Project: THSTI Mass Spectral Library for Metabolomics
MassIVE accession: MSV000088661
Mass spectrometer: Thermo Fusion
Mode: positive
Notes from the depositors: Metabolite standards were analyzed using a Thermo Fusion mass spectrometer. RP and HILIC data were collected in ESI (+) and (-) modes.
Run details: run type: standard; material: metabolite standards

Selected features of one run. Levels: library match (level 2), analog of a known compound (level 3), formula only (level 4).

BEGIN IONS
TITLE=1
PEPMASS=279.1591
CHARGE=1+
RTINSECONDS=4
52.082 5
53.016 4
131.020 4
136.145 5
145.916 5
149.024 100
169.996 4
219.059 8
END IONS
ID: Likely formula C16H22O4 ([M+H]+, ion C16H23O4+). Class: Benzene and substituted derivatives.
Possible structures for C16H22O4 [M+H]+ (probability): 0.34 Dibutyl phthalate, CCCCOC(=O)c1ccccc1C(=O)OCCCC; 0.06 Octyl hydrogen phthalate, CCCCCCCCOC(=O)c1ccccc1C(=O)O; 0.06 Diisobutyl phthalate, CC(C)COC(=O)c1ccccc1C(=O)OCC(C)C; 0.04 MEHP, CCCCC(CC)COC(=O)c1ccccc1C(=O)O; 0.50 not listed
Peaks: m/z 149.024 C8H5O3+ loss of C8H18O

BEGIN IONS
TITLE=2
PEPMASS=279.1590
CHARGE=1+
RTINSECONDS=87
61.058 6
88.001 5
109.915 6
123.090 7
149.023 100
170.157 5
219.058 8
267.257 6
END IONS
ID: Likely formula C16H22O4 ([M+H]+, ion C16H23O4+).
Possible structures for C16H22O4 [M+H]+ (probability): 0.30 Diisobutyl phthalate, CC(C)COC(=O)c1ccccc1C(=O)OCC(C)C; 0.07 Dibutyl phthalate, CCCCOC(=O)c1ccccc1C(=O)OCCCC; 0.06 Octyl hydrogen phthalate, CCCCCCCCOC(=O)c1ccccc1C(=O)O; 0.03 2-Methyl butyl propyl phthalate, CCCOC(=O)c1ccccc1C(=O)OCC(C)CC; 0.54 not listed
Peaks: m/z 149.023 C8H5O3+ loss of C8H18O

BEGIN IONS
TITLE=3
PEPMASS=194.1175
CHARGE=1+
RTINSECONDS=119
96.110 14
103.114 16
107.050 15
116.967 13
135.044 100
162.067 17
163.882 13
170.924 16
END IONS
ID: Ion formula C11H16NO2+; adduct and structure open.
Peaks: m/z 107.050 C7H7O+ loss of C4H9NO; m/z 135.044 C8H7O2+ loss of C3H9N; m/z 162.067 C10H10O2+•

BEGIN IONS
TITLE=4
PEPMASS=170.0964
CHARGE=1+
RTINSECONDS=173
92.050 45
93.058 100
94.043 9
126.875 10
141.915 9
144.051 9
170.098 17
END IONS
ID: Ion formula C12H12N+; adduct and structure open.
Peaks: m/z 92.050 C6H6N+ loss of C6H6; m/z 93.058 C6H7N+•; m/z 170.098 C12H12N+ (precursor)

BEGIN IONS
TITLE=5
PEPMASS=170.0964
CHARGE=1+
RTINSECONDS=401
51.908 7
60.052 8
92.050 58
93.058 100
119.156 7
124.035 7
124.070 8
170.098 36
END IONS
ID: Ion formula C12H12N+; adduct and structure open. Class: Benzene and substituted derivatives.
Peaks: m/z 92.050 C6H6N+ loss of C6H6; m/z 93.058 C6H7N+•; m/z 170.098 C12H12N+ (precursor)

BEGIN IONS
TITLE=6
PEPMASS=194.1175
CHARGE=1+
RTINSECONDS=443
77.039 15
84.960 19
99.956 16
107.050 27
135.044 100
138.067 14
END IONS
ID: Ion formula C11H16NO2+; adduct and structure open.
Peaks: m/z 77.039 C6H5+ loss of C5H11NO2; m/z 107.050 C7H7O+ loss of C4H9NO; m/z 135.044 C8H7O2+ loss of C3H9N; m/z 138.067 C8H10O2+•

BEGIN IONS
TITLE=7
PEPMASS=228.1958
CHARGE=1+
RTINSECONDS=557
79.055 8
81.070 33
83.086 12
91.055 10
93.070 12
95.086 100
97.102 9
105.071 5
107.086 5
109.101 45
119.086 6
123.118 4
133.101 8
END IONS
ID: Ion formula C13H26NO2+; adduct and structure open.
Peaks: m/z 79.055 C6H7+ loss of C7H19NO2; m/z 81.070 C6H9+ loss of C7H17NO2; m/z 83.086 C6H11+ loss of C7H15NO2; m/z 91.055 C7H7+ loss of C6H19NO2; m/z 93.070 C7H9+ loss of C6H17NO2; m/z 95.086 C7H11+ loss of C6H15NO2; m/z 97.102 C7H13+ loss of C6H13NO2; m/z 105.071 C8H9+ loss of C5H17NO2; m/z 107.086 C8H11+ loss of C5H15NO2; m/z 109.101 C8H13+ loss of C5H13NO2; m/z 119.086 C9H11+ loss of C4H15NO2; m/z 123.118 C9H15+ loss of C4H11NO2; m/z 133.101 C10H13+ loss of C3H13NO2

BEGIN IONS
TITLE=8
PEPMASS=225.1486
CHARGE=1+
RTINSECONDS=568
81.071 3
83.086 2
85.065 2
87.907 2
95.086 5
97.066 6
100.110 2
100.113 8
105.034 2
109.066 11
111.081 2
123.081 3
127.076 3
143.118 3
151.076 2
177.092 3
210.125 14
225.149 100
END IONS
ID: Likely formula C13H20O3 ([M+H]+, ion C13H21O3+).
Peaks: m/z 81.071 C6H9+ loss of C7H12O3; m/z 83.086 C6H11+ loss of C7H10O3; m/z 85.065 C5H9O+ loss of C8H12O2; m/z 95.086 C7H11+ loss of C6H10O3; m/z 97.066 C6H9O+ loss of C7H12O2; m/z 105.034 C7H5O+ loss of C6H16O2; m/z 109.066 C7H9O+ loss of C6H12O2; m/z 111.081 C7H11O+ loss of C6H10O2; m/z 123.081 C8H11O+ loss of C5H10O2; m/z 127.076 C7H11O2+ loss of C6H10O; m/z 151.076 C9H11O2+ loss of C4H10O; m/z 210.125 C12H18O3+•; m/z 225.149 C13H21O3+ (precursor)

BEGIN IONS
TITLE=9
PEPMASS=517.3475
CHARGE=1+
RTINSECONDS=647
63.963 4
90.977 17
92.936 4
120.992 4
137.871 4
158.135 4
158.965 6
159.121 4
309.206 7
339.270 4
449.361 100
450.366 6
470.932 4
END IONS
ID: No annotation.

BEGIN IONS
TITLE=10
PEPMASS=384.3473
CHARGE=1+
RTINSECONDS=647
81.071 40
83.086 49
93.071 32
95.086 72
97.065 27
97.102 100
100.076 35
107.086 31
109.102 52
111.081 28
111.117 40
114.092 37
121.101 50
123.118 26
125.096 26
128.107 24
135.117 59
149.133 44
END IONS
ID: Likely formula C23H45NO3 ([M+H]+, ion C23H46NO3+).
Possible structures for C23H45NO3 [M+H]+ (probability): 0.13 23-amino-23-oxotricosanoic acid, NC(=O)CCCCCCCCCCCCCCCCCCCCCC(=O)O; 0.87 not listed
Peaks: m/z 81.071 C6H9+; m/z 83.086 C6H11+; m/z 93.071 C7H9+; m/z 95.086 C7H11+; m/z 97.065 C6H9O+; m/z 97.102 C7H13+; m/z 100.076 C5H10NO+; m/z 107.086 C8H11+; m/z 109.102 C8H13+; m/z 111.081 C7H11O+; m/z 111.117 C8H15+; m/z 114.092 C6H12NO+; m/z 121.101 C9H13+; m/z 125.096 C8H13O+; m/z 128.107 C7H14NO+; m/z 135.117 C10H15+; m/z 149.133 C11H17+

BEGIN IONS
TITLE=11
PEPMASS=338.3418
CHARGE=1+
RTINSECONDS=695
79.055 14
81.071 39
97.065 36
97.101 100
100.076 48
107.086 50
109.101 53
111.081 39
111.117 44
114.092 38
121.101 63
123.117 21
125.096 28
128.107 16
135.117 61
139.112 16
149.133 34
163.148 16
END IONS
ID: C22H43NO, [M+H]+: FA 22:1 amide or an isomer (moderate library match).
Peaks: m/z 97.101 C7H13+; m/z 100.076 C5H10NO+; m/z 107.086 C8H11+; m/z 109.101 C8H13+; m/z 111.081 C7H11O+; m/z 114.092 C6H12NO+; m/z 121.101 C9H13+; m/z 123.117 C9H15+; m/z 125.096 C8H13O+; m/z 128.107 C7H14NO+; m/z 135.117 C10H15+; m/z 139.112 C9H15O+ loss of C13H29N; m/z 149.133 C11H17+ loss of C11H27NO; m/z 163.148 C12H19+ loss of C10H25NO
